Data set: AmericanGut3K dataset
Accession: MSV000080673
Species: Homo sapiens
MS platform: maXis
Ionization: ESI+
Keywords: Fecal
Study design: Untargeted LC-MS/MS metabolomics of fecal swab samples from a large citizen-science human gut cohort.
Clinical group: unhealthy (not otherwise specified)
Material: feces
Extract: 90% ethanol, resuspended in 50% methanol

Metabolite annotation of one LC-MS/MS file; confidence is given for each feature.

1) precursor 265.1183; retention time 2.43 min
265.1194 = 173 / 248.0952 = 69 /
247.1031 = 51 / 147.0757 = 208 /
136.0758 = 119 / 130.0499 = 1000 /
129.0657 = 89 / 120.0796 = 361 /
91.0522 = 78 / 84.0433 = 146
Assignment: [M+H]+ of C13H16N2O4. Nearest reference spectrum Phenylacetylglutamine, NC(=O)CCC(NC(=O)Cc1ccccc1)C(=O)O; the fit is partial, so an isomer is as likely. Belongs to Organic acids and derivatives > Carboxylic acids and derivatives.
Fragment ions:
84.0433 C4H6NO+
129.0657 C5H9N2O2+
130.0499 C5H8NO3+
136.0758 C8H10NO+
147.0757 C5H11N2O3+
265.1194 C13H17N2O4+ (precursor)

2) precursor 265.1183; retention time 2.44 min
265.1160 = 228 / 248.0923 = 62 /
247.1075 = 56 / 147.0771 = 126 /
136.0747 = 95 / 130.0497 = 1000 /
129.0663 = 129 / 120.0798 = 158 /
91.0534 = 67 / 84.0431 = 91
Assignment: Neutral formula C13H16N2O4 ([M+H]+); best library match Phenylacetylglutamine, SMILES NC(=O)CCC(NC(=O)Cc1ccccc1)C(=O)O. No standard was run, so an isomer is possible. Class: Carboxylic acids and derivatives.
Fragment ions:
84.0431 C4H6NO+
91.0534 C7H7+ benzyl/tropylium
129.0663 C5H9N2O2+
130.0497 C5H8NO3+
136.0747 C8H10NO+
247.1075 C13H15N2O3+
265.1160 C13H17N2O4+ (precursor)

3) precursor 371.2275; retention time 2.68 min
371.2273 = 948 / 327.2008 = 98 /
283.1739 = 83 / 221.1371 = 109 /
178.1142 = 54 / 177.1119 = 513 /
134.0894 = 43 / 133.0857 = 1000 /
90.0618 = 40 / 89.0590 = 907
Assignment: Composition C16H35O9+; not identified further. Class: Organooxygen compounds. Estimated probability 0.99.
Fragment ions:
89.0590 C4H9O2+
283.1739 C12H27O7+
327.2008 C14H31O8+
371.2273 C16H35O9+ (precursor)

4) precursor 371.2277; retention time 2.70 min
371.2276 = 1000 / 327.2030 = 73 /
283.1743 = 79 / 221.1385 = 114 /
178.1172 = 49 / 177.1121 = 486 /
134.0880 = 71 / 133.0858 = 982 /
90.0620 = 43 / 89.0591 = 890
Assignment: Composition C16H35O9+; not identified further. Class: Organooxygen compounds. Estimated probability 0.99.
Fragment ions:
89.0591 C4H9O2+
283.1743 C12H27O7+
371.2276 C16H35O9+ (precursor)

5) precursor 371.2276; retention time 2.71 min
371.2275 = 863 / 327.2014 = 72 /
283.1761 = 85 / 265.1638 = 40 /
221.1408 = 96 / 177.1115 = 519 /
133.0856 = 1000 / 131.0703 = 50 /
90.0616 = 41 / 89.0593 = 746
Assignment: Composition C16H35O9+; not identified further. Class: Organooxygen compounds. Estimated probability 0.99.
Fragment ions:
89.0593 C4H9O2+
131.0703 C6H11O3+
265.1638 C12H25O6+
327.2014 C14H31O8+
371.2275 C16H35O9+ (precursor)

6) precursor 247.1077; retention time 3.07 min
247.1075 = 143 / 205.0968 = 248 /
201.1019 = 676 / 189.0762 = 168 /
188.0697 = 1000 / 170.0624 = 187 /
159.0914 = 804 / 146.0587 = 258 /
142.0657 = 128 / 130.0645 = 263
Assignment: N-Acetyltryptophan, C13H14N2O3, [M+H]+, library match (level 2). SMILES c1(CC(NC(C)=O)C(=O)O)c[nH]c2ccccc12. Class: Organic acids and derivatives > Carboxylic acids and derivatives.
Fragment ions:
130.0645 C9H8N+ indolylmethyl (quinolinium)
146.0587 C9H8NO+
159.0914 C10H11N2+ tryptophan immonium
188.0697 C11H10NO2+
201.1019 C12H13N2O+
205.0968 C11H13N2O2+
247.1075 C13H15N2O3+ (precursor)

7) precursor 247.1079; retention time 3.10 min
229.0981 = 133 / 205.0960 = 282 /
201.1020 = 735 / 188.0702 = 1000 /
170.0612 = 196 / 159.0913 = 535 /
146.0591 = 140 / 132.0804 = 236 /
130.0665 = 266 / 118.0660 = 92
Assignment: N-Acetyltryptophan, C13H14N2O3, [M+H]+, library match (level 2). SMILES C(=O)(O)C(Cc1c[nH]c2ccccc12)NC(C)=O. Belongs to Organic acids and derivatives / Carboxylic acids and derivatives.
Fragment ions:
132.0804 C9H10N+
146.0591 C9H8NO+
159.0913 C10H11N2+ tryptophan immonium
188.0702 C11H10NO2+
201.1020 C12H13N2O+
205.0960 C11H13N2O2+

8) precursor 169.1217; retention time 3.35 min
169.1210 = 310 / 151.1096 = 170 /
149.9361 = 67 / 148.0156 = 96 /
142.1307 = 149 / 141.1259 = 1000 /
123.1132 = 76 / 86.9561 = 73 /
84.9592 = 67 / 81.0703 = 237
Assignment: Composition C10H17O2+; not identified further. Estimated probability 0.97.
Chance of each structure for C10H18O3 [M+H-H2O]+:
5-Oxodecanoic acid, CCCCCC(=O)CCCC(=O)O: 13%
something else: 87%
Fragment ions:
81.0703 C6H9+
141.1259 C9H17O+
169.1210 C10H17O2+ (precursor)

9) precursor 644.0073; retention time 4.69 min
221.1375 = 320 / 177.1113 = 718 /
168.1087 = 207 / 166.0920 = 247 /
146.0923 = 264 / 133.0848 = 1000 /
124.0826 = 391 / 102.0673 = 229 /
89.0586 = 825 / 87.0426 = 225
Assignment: Unassigned.

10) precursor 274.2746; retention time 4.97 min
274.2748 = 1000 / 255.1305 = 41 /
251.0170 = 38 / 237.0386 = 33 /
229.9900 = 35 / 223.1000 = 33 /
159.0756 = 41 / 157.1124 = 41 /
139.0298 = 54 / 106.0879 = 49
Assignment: Unassigned.

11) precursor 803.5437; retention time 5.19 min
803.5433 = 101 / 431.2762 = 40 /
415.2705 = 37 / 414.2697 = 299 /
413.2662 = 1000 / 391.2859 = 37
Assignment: Composition C48H76NaO8+; not identified further. Class: Steroids and steroid derivatives. Estimated probability 1.00.

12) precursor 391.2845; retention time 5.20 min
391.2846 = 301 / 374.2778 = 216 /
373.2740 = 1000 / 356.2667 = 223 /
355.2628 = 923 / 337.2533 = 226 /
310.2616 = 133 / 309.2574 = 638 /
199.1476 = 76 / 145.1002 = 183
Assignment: 12-Ketolithocholic acid, C24H38O4, [M+H]+, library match (level 2). SMILES C12(C)CCC(O)CC1CCC1C2CC(=O)C2(C)C(C(C)CCC(=O)O)CCC12. Class: Lipids and lipid-like molecules / Steroids and steroid derivatives.
Fragment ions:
145.1002 C11H13+
199.1476 C15H19+
309.2574 C23H33+
355.2628 C24H35O2+
373.2740 C24H37O3+
391.2846 C24H39O4+ (precursor)

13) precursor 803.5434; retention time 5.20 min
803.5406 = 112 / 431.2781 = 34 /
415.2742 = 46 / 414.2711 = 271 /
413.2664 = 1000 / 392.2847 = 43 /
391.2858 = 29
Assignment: Composition C48H76NaO8+; not identified further. Class: Steroids and steroid derivatives. Estimated probability 1.00.

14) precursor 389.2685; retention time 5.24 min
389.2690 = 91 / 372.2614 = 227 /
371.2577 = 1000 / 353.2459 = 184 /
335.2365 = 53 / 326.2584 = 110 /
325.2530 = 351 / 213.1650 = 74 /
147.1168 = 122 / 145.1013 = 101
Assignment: Composition C24H37O4+; not identified further. Class: Steroids and steroid derivatives. Estimated probability 1.00.
Fragment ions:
145.1013 C11H13+
147.1168 C11H15+
325.2530 C23H33O+
335.2365 C24H31O+
353.2459 C24H33O2+
371.2577 C24H35O3+
389.2690 C24H37O4+ (precursor)

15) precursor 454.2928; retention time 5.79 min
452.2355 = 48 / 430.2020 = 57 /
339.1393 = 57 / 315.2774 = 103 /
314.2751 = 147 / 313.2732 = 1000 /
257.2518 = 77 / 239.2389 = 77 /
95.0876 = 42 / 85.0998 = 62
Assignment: Level 3: LPE 16:0 | C21H44NO7P | [M+H]+.
Fragment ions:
313.2732 C19H37O3+

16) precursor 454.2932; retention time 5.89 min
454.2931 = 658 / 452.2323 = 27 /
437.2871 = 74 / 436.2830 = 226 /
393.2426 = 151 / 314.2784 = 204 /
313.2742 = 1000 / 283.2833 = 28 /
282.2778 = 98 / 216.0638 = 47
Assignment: Level 3: LPE 16:0 | C21H44NO7P | [M+H]+. The spectrum gives chain length, not branching or attachment site.
Fragment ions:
282.2778 C18H36NO+
454.2931 C21H45NO7P+ (precursor)

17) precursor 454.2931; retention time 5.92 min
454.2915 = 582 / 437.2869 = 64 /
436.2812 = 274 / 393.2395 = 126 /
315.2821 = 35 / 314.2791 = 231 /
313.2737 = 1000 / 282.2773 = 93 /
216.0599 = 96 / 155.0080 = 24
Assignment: LPE 16:0, C21H44NO7P, [M+H]+; lysophosphatidylethanolamine by its class-specific fragments. The spectrum gives chain length, not branching or attachment site.
Fragment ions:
282.2773 C18H36NO+
313.2737 C19H37O3+
393.2395 C19H38O6P+
436.2812 C21H43NO6P+
454.2915 C21H45NO7P+ (precursor)

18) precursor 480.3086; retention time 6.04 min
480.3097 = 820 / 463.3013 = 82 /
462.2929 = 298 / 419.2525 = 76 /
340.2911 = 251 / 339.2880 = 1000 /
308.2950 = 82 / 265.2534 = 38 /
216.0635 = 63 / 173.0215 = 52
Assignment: LPE 18:1, C23H46NO7P, [M+H]+; lysophosphatidylethanolamine by its class-specific fragments. Double-bond position and branching are not determined.
Fragment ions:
308.2950 C20H38NO+
339.2880 C21H39O3+
419.2525 C21H40O6P+
480.3097 C23H47NO7P+ (precursor)

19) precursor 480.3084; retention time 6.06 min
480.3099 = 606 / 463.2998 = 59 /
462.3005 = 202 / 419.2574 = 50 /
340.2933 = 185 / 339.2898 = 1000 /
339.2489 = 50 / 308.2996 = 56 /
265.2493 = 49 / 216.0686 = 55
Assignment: Level 3: LPE 18:1 | C23H46NO7P | [M+H]+.
Fragment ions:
339.2898 C21H39O3+
480.3099 C23H47NO7P+ (precursor)

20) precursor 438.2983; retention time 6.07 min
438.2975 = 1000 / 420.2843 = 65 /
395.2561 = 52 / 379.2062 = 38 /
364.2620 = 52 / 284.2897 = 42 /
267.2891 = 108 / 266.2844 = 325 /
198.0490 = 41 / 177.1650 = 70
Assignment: Composition C21H45NO6P+; not identified further. Estimated probability 0.92.
Fragment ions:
266.2844 C18H36N+
395.2561 C19H40O6P+
420.2843 C21H43NO5P+
438.2975 C21H45NO6P+ (precursor)

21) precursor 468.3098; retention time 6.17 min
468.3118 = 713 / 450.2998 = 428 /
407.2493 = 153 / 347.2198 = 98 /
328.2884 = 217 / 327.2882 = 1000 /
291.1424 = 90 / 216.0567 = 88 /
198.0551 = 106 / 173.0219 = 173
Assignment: LPE 17:0, C22H46NO7P, [M+H]+; lysophosphatidylethanolamine by its class-specific fragments. The spectrum gives chain length, not branching or attachment site.
Fragment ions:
327.2882 C20H39O3+
468.3118 C22H47NO7P+ (precursor)

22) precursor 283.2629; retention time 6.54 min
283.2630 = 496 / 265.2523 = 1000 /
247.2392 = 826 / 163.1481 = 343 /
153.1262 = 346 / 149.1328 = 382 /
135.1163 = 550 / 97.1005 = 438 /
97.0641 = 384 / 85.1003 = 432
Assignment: Composition C18H35O2+; not identified further. Estimated probability 1.00.
Fragment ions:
85.1003 C6H13+
97.0641 C6H9O+
97.1005 C7H13+
135.1163 C10H15+
149.1328 C11H17+
153.1262 C10H17O+
265.2523 C18H33O+
283.2630 C18H35O2+ (precursor)

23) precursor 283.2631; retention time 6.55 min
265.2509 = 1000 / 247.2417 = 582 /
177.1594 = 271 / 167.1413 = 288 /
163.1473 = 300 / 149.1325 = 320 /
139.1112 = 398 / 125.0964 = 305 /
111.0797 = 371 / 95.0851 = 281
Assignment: Composition C18H35O2+; not identified further. Estimated probability 1.00.
Fragment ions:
95.0851 C7H11+
111.0797 C7H11O+
125.0964 C8H13O+
139.1112 C9H15O+
149.1325 C11H17+
247.2417 C18H31+
265.2509 C18H33O+

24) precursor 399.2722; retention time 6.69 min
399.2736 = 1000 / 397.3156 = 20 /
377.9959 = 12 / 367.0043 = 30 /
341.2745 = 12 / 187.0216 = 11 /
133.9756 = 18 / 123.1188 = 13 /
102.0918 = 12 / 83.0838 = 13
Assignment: Not annotated.

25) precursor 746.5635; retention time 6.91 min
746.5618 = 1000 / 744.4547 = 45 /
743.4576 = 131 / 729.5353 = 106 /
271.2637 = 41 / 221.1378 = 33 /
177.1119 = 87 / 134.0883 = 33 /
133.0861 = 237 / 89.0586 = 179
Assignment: Likely formula C37H76O13 ([M+NH4]+, ion C37H80NO13+). Class: Organooxygen compounds. Estimated probability 0.91.
Chance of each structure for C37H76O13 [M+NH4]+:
CCCCCCCCCCCCCOCCOCCOCCOCCOCCOCCOCCOCCOCCOCCOCCOCCO: 34%
CC(C)CCCCCCCCCCOCCOCCOCCOCCOCCOCCOCCOCCOCCOCCOCCOCCO: 6%
something else: 60%
Fragment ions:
89.0586 C4H9O2+
729.5353 C37H77O13+
746.5618 C37H80NO13+ (precursor)

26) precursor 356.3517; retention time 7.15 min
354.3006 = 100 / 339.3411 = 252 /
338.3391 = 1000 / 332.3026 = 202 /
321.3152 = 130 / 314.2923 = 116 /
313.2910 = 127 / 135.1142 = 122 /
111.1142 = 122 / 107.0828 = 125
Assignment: Composition C22H46NO2+; not identified further. Estimated probability 0.99.
Fragment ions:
321.3152 C22H41O+
338.3391 C22H44NO+

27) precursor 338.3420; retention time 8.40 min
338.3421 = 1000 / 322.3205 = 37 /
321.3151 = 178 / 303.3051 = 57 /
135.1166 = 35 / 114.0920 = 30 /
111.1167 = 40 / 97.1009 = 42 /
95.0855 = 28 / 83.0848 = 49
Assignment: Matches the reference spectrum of FA 22:1 amide: C22H43NO, ion [M+H]+. Double-bond position and branching are not determined. (fatty acid amide).
Fragment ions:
83.0848 C6H11+
95.0855 C7H11+
97.1009 C7H13+
111.1167 C8H15+
135.1166 C10H15+
321.3151 C22H41O+
338.3421 C22H44NO+ (precursor)

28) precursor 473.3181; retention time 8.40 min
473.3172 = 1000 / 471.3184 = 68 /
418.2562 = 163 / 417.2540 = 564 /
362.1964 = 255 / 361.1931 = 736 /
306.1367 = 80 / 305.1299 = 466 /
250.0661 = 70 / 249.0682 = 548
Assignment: Likely formula C29H45O3P ([M+H]+, ion C29H46O3P+). Class: Benzene and substituted derivatives. Estimated probability 0.93.
Chance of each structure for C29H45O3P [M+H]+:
CC(C)(C)c1ccc(OP(C)(=O)Oc2ccc(C(C)(C)C)cc2C(C)(C)C)c(C(C)(C)C)c1: 25%
bis(2,4-ditert-butylphenyl) methyl phosphite, COP(Oc1ccc(C(C)(C)C)cc1C(C)(C)C)Oc1ccc(C(C)(C)C)cc1C(C)(C)C: 14%
Cc1cc(C(C)(C)C)c(OP(O)Oc2ccc(C(C)(C)C)cc2C(C)(C)C)c(C(C)(C)C)c1: 11%
something else: 50%
Fragment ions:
305.1299 C17H22O3P+
306.1367 C17H23O3P+•
361.1931 C21H30O3P+
417.2540 C25H38O3P+
473.3172 C29H46O3P+ (precursor)

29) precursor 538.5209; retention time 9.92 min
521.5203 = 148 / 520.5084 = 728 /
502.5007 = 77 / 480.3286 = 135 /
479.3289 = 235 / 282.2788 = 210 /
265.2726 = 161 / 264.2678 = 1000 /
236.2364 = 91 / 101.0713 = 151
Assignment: Head-group and chain ions give ceramide: Cer 18:1;O2/16:0, C34H67NO3, [M+H]+. Double-bond positions are not determined.
Fragment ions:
236.2364 C16H30N+
264.2678 C18H34N+
282.2788 C18H36NO+
520.5084 C34H66NO2+

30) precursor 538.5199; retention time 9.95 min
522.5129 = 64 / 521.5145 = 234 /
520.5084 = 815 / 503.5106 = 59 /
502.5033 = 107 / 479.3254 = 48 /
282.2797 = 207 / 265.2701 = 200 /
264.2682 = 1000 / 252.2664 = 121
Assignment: ceramide; Cer 18:1;O2/16:0; C34H67NO3; [M+H]+.
Fragment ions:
252.2664 C17H34N+
264.2682 C18H34N+
520.5084 C34H66NO2+

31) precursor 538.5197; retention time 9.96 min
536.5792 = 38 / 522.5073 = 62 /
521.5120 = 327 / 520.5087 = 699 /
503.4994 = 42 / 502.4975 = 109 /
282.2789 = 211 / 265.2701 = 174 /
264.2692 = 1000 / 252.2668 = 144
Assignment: Head-group and chain ions give ceramide: Cer 18:1;O2/16:0, C34H67NO3, [M+H]+. Double-bond positions are not determined.
Fragment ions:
252.2668 C17H34N+
282.2789 C18H36NO+
502.4975 C34H64NO+
520.5087 C34H66NO2+
